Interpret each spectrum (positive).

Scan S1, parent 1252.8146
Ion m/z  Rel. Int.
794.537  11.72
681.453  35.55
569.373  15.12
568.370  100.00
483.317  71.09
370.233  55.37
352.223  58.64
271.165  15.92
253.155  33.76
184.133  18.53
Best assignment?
No annotation. Observed at 497 s.

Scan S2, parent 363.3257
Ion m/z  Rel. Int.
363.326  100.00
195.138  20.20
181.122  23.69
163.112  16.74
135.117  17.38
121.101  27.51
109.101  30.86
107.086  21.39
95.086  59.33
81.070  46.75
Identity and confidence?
Composition C24H43O2+; not identified further. Observed at 498 s.
Peaks:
- 363.326 precursor
- 195.138 C12H19O2+
- 181.122 C11H17O2+
- 163.112 C11H15O+
- 135.117 C10H15+
- 109.101 C8H13+
- 107.086 C8H11+
- 95.086 C7H11+
- 81.070 C6H9+

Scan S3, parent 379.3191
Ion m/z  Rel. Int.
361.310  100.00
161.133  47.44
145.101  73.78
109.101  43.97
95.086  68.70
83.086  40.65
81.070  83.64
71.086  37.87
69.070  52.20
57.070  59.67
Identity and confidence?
Composition C24H43O3+; not identified further. Observed at 508 s.
Peaks:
- 361.310 C24H41O2+ (loss of H2O)
- 161.133 C12H17+
- 145.101 C11H13+
- 109.101 C8H13+
- 95.086 C7H11+
- 83.086 C6H11+
- 81.070 C6H9+
- 71.086 C5H11+
- 69.070 C5H9+
- 57.070 C4H9+

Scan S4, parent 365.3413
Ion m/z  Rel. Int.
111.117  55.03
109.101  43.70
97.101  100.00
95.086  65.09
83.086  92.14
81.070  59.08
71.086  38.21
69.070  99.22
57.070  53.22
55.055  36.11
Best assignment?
Composition C24H45O2+; not identified further. Observed at 513 s.
Peaks:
- 111.117 C8H15+
- 109.101 C8H13+
- 97.101 C7H13+
- 95.086 C7H11+
- 83.086 C6H11+
- 81.070 C6H9+
- 71.086 C5H11+
- 69.070 C5H9+
- 57.070 C4H9+
- 55.055 C4H7+

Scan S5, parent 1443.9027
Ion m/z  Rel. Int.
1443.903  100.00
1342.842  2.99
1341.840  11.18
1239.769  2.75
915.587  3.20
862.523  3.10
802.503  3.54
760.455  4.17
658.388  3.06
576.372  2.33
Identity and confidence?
Unknown. Observed at 536 s.

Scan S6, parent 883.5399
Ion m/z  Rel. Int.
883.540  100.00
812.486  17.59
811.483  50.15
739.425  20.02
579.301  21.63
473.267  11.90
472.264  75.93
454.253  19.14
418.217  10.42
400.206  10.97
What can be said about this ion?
Not annotated. Observed at 546 s.

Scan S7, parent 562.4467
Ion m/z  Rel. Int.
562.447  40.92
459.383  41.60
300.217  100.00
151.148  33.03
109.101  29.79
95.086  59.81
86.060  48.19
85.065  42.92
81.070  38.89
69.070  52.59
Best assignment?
Composition C34H60NO5+; not identified further. Observed at 548 s.
Peaks:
- 562.447 precursor
- 459.383 C30H51O3+
- 300.217 C16H30NO4+
- 151.148 C11H19+
- 109.101 C8H13+
- 95.086 C7H11+
- 86.060 C4H8NO+
- 85.065 C5H9O+
- 81.070 C6H9+
- 69.070 C5H9+

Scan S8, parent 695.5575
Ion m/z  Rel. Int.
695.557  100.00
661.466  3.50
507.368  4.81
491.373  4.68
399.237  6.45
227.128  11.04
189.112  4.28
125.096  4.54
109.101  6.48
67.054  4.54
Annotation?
C40H75N2O7+ fits the precursor and fragments; [M+H]+ of C40H74N2O7. Structure not assigned. Observed at 550 s.
Peaks:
- 695.557 precursor
- 507.368 C30H51O6+
- 491.373 C30H51O5+
- 399.237 C21H35O7+
- 227.128 C12H19O4+
- 189.112 C9H17O4+
- 125.096 C8H13O+
- 109.101 C8H13+
- 67.054 C5H7+

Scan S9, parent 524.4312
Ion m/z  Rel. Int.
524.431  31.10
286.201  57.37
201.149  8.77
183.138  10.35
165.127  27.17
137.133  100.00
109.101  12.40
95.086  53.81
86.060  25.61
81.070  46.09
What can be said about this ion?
Composition C31H58NO5+; not identified further. Observed at 555 s.
Peaks:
- 524.431 precursor
- 286.201 C15H28NO4+
- 201.149 C11H21O3+
- 183.138 C11H19O2+
- 165.127 C11H17O+
- 137.133 C10H17+
- 109.101 C8H13+
- 95.086 C7H11+
- 86.060 C4H8NO+
- 81.070 C6H9+

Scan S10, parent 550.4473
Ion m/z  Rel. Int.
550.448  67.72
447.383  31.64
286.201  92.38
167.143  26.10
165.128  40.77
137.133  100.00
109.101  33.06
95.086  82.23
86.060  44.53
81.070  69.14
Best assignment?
Composition C33H60NO5+; not identified further. Observed at 559 s.
Peaks:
- 550.448 precursor
- 447.383 C29H51O3+
- 286.201 C15H28NO4+
- 167.143 C11H19O+
- 165.128 C11H17O+
- 137.133 C10H17+
- 109.101 C8H13+
- 95.086 C7H11+
- 86.060 C4H8NO+
- 81.070 C6H9+

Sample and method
Organism or sample type: Alternaria
Instrument: Q Exactive
This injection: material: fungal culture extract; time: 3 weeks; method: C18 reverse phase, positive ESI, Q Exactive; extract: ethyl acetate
Project: Chemical and Genetic Fungal Diversity
Tags: LCMS, ALTERNARIA
MassIVE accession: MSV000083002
